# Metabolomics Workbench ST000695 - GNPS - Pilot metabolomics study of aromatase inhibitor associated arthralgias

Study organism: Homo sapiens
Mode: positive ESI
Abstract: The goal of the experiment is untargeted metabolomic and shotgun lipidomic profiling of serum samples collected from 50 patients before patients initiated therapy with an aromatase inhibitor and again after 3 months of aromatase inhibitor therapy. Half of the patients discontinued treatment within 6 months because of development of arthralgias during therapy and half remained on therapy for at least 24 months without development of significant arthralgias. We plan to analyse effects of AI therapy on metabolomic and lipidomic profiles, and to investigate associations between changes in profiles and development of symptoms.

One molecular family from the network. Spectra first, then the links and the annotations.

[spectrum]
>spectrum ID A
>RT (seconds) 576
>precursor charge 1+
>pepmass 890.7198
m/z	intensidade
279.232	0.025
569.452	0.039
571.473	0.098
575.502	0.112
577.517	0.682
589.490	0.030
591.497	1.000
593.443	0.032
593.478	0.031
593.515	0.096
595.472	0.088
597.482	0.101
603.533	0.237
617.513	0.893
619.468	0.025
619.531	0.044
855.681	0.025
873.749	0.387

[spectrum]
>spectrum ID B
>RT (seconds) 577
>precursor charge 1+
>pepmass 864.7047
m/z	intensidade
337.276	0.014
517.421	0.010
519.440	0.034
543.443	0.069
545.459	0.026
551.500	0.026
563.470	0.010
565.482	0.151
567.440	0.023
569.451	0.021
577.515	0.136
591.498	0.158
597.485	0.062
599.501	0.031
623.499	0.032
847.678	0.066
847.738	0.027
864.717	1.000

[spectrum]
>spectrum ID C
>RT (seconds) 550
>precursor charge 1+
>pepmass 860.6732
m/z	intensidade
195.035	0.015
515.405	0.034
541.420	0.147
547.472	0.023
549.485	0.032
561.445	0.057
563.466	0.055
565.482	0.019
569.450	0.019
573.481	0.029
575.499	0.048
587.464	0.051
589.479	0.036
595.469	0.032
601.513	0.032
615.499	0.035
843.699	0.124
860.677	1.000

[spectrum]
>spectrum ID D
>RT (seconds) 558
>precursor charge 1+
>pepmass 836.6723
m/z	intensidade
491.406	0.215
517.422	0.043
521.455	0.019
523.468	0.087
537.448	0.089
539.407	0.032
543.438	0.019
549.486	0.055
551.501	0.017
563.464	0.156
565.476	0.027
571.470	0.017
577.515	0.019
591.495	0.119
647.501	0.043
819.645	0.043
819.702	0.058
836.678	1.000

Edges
B - D: 28.032 (+C2H4)
C - D: 24.001 (+C2)
A - C: 30.047 (+C2H6)

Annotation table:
B: Best ion formula, uncertain: C55H94NO6+.
D: Level 3: TG 50:8 | C53H86O6 | [M+NH4]+. Sum composition; the individual chains are not resolved.
C: triacylglycerol; TG 52:10; C55H86O6; [M+NH4]+.
A: Best ion formula, uncertain: C57H96NO6+.
